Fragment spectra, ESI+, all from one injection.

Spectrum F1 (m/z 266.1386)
{84.961, 8}
{97.029, 4} C5H5O2+
{105.070, 87} C8H9+
{106.073, 7}
{134.096, 25} C9H12N+
{136.064, 13}
{196.006, 3}
{214.015, 11}
{215.026, 6}
{222.164, 5}
{248.128, 29} C14H18NO3+ loss of H2O
{250.006, 4}
{266.138, 100} C14H20NO4+ precursor
What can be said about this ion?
Ion formula C14H20NO4+; adduct and structure open. Estimated probability 0.99. Retention time: 0.9 min.

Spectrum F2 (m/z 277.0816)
{84.960, 9}
{85.029, 24} C4H5O2+
{102.055, 18} C4H8NO2+
{110.061, 5}
{128.071, 9}
{138.055, 14} C7H8NO2+
{144.104, 3}
{163.041, 6}
{166.050, 100} C8H8NO3+
{167.054, 9}
{213.926, 3}
{219.077, 7} C11H11N2O3+ loss of C2H2O2
{233.092, 8} C12H13N2O3+ loss of CO2
{254.002, 5}
{259.073, 3}
{277.082, 85} C13H13N2O5+ precursor
Annotation?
Formula C13H12N2O5 ([M+H]+), rings plus double bonds: 9. No structure assigned. Retention time: 1.0 min.

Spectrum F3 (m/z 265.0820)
{97.076, 4} C5H9N2+
{98.975, 3}
{99.092, 28}
{100.039, 6} C4H6NO2+
{110.060, 5} C6H8NO+
{125.071, 12} C6H9N2O+
{138.055, 8} C7H8NO2+
{140.071, 11} C7H10NO2+
{150.055, 3} C8H8NO2+
{158.997, 3}
{166.050, 67} C8H8NO3+ loss of C4H5NO2
{167.054, 7}
{178.050, 18} C9H8NO3+ loss of C3H5NO2
{221.092, 6} C11H13N2O3+ loss of CO2
{222.160, 5}
{234.038, 7}
{247.108, 5}
{265.082, 100} C12H13N2O5+ precursor
What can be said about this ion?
Ion C12H13N2O5+, likely [M+H]+ of C12H12N2O5; structure open. Estimated probability 0.75. Retention time: 1.0 min.

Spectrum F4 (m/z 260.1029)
{169.076, 3}
{170.060, 100} C11H8NO+ loss of C2H6N2O2
{171.064, 16}
{187.087, 42} C11H11N2O+ loss of C2H3NO2
{188.090, 7}
{215.082, 11} C12H11N2O2+ loss of CH3NO
{229.032, 6}
Annotation?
Ion C13H14N3O3+, likely [M+H]+ of C13H13N3O3; structure open. Estimated probability 0.86. Retention time: 1.3 min.

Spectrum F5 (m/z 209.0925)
{80.013, 12} C4H2NO+
{84.960, 10}
{89.060, 9} C4H9O2+
{103.075, 13}
{118.065, 4} C8H8N+ loss of C2H5NO3
{131.049, 3} C9H7O+ loss of CH6N2O2
{133.088, 3}
{146.060, 19} C9H8NO+ loss of CH5NO2
{149.060, 6} C9H9O2+ loss of CH4N2O
{160.054, 4}
{164.071, 4} C9H10NO2+ loss of CH3NO
{174.055, 15} C10H8NO2+ loss of H2O + NH3
{175.063, 8} C10H9NO2+•
{180.066, 8} C9H10NO3+ loss of CH3N
{192.066, 62} C10H10NO3+ loss of NH3
{192.105, 4}
{193.069, 7}
{209.092, 100} C10H13N2O3+ precursor
Identity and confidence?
Ion C10H13N2O3+, likely [M+H]+ of C10H12N2O3; structure open. Estimated probability 0.91. Retention time: 1.4 min.

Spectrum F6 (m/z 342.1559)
{85.029, 13} C4H5O2+
{86.097, 5} C5H12N+
{89.061, 10} C4H9O2+
{97.029, 14} C5H5O2+
{120.081, 24} C8H10N+
{127.040, 11}
{132.083, 11}
{163.040, 10} C9H7O3+
{164.034, 100} C8H6NO3+
{166.052, 10}
{180.102, 29} C10H14NO2+
{192.103, 7}
{255.021, 11}
{264.127, 11}
{306.133, 66} C16H20NO5+ loss of 2 H2O
{307.142, 12} C16H21NO5+•
{324.144, 57} C16H22NO6+ loss of H2O
{325.152, 11} C16H23NO6+•
Annotation?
Ion C16H24NO7+, likely [M+H]+ of C16H23NO7; structure open. Estimated probability 0.95. Retention time: 1.5 min.
Candidates for C16H23NO7 [M+H]+, with the chance of each: COC(=O)C(Cc1ccccc1)NCC(=O)C(O)C(O)C(O)CO: 0.07; COC(=O)C(Cc1ccccc1)NCC1(O)OC(CO)C(O)C1O (in silico): 0.05; none of these: 0.88

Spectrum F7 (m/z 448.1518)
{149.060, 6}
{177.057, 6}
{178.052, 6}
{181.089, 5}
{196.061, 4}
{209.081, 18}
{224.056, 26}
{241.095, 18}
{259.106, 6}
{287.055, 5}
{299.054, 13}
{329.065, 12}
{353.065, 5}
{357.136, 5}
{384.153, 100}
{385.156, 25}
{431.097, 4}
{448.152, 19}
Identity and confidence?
No annotation. Retention time: 2.3 min.

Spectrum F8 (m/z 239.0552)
{98.975, 8}
{103.075, 12}
{116.986, 5}
{119.049, 19} C8H7O+
{137.060, 10} C8H9O2+
{147.044, 25} C9H7O2+ loss of C2H4O4
{158.997, 12}
{165.055, 100} C9H9O3+ loss of C2H2O3
{166.059, 11}
{167.071, 18} C9H11O3+ loss of C2O3
{177.007, 9}
{178.050, 33}
{179.034, 8} C9H7O4+ loss of C2H4O2
{179.056, 7}
{193.050, 8} C10H9O4+ loss of CH2O2
{211.060, 13} C10H11O5+ loss of CO
{221.045, 21} C11H9O5+ loss of H2O
{239.055, 11} C11H11O6+ precursor
Annotation?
Ion C11H11O6+, likely [M+H]+ of C11H10O6; structure open. Estimated probability 0.94. Retention time: 2.4 min.

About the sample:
Organism or sample type: Zea mays
MS platform: Q-Exactive
Preparation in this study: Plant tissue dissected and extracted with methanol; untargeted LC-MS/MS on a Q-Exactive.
Extract: methanol
Treatment: untreated control
Material: corn plant tissue
Study: Corn-Bacillus Interaction V
